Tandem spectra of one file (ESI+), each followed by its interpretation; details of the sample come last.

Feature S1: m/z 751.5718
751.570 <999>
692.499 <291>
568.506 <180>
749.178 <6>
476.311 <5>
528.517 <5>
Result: Lipid SM 36:2;O2 (C41H81N2O6P, [M+Na]+); chains and positions are not fixed. Confidence 0.96. tR 6.0 min.
Assigned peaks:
751.570 C41H81N2NaO6P+ (precursor)
692.499 C38H72NNaO6P+ (loss of C3H9N)
568.506 C36H67NNaO2+

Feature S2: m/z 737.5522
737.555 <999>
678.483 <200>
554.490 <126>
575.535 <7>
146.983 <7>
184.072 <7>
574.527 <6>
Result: Likely formula C40H79N2O6P ([M+Na]+, ion C40H79N2NaO6P+). Confidence 0.99. tR 5.6 min.
Assigned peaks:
737.555 C40H79N2NaO6P+ (precursor)
678.483 C37H70NNaO6P+ (loss of C3H9N)
554.490 C35H65NNaO2+

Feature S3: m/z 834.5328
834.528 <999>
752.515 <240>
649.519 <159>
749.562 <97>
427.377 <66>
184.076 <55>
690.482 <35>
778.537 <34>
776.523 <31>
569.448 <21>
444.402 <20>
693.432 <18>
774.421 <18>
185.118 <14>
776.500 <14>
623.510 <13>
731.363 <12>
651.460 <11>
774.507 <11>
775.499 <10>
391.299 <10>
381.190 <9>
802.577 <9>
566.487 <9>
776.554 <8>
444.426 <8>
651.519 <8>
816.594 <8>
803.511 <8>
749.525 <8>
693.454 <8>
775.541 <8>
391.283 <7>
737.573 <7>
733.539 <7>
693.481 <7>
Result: Unknown. tR 5.5 min.

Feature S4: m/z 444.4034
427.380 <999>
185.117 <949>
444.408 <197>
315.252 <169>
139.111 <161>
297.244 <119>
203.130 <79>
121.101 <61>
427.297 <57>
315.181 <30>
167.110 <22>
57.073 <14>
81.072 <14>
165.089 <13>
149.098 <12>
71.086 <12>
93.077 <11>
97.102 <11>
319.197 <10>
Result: Likely formula C26H50O4 ([M+NH4]+, ion C26H54NO4+). Class: Fatty Acyls. Confidence 1.00. tR 5.5 min.
Assigned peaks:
444.408 C26H54NO4+ (precursor)
427.380 C26H51O4+ (loss of NH3)
315.252 C18H35O4+
185.117 C10H17O3+
121.101 C9H13+
Chance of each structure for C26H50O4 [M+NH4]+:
Dioctyl sebacate, CCCCCCCCOC(=O)CCCCCCCCC(=O)OCCCCCCCC, p=0.30
bis (2ethylhexyl) sebacate, CCCCC(CC)COC(=O)CCCCCCCCC(=O)OCC(CC)CCCC, p=0.09
bis(6-methylheptyl) decanedioate, CC(C)CCCCCOC(=O)CCCCCCCCC(=O)OCCCCCC(C)C, p=0.07
none of these, p=0.54

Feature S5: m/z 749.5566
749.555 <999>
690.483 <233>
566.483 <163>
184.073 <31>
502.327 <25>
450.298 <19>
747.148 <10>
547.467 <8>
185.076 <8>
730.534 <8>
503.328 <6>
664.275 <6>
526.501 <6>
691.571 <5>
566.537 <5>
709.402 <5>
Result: Likely formula C41H79N2O6P ([M+Na]+, ion C41H79N2NaO6P+). Class: Sphingolipids. Confidence 0.98. tR 5.5 min.
Assigned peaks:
749.555 C41H79N2NaO6P+ (precursor)
690.483 C38H70NNaO6P+ (loss of C3H9N)
502.327 C24H50NNaO6P+

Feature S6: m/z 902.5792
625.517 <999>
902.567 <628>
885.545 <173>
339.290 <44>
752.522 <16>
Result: Likely formula C47H81O13P ([M+NH4]+, ion C47H85NO13P+). Class: Glycerophospholipids. Confidence 1.00. tR 5.5 min.
Assigned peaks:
902.567 C47H85NO13P+ (precursor)
339.290 C21H39O3+

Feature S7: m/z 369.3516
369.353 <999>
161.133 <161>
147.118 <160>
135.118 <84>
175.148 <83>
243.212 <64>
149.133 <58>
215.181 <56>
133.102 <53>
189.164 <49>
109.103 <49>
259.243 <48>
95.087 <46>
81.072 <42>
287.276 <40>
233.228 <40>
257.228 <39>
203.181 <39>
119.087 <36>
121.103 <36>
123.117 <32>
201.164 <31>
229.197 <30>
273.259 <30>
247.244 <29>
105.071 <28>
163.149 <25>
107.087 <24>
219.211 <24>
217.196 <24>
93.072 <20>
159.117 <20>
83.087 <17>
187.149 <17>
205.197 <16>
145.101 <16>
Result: Composition C27H45+; not identified further. Class: Steroids and steroid derivatives. Confidence 1.00. tR 5.9 min.
Assigned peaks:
369.353 C27H45+ (precursor)
273.259 C20H33+ (loss of C7H12)
259.243 C19H31+
257.228 C19H29+
247.244 C18H31+
243.212 C18H27+
229.197 C17H25+
219.211 C16H27+
217.196 C16H25+
215.181 C16H23+
203.181 C15H23+
201.164 C15H21+
189.164 C14H21+
187.149 C14H19+
175.148 C13H19+
163.149 C12H19+
161.133 C12H17+
159.117 C12H15+
149.133 C11H17+
147.118 C11H15+
145.101 C11H13+
135.118 C10H15+
133.102 C10H13+
123.117 C9H15+
119.087 C9H11+

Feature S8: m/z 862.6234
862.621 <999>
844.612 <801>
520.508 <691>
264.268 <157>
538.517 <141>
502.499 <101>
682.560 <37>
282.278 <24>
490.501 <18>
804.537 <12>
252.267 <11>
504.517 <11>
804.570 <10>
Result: Ion C46H88NO13+; neutral C46H87NO13, RDBE 4; structure open. tR 5.9 min.
Assigned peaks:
862.621 C46H88NO13+ (precursor)
844.612 C46H86NO12+ (loss of H2O)
682.560 C40H76NO7+
520.508 C34H66NO2+
502.499 C34H64NO+
264.268 C18H34N+

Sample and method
Species: Homo sapiens
Clinical group: healthy control
Method: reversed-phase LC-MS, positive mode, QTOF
Treatment: rest
Material: plasma
Project: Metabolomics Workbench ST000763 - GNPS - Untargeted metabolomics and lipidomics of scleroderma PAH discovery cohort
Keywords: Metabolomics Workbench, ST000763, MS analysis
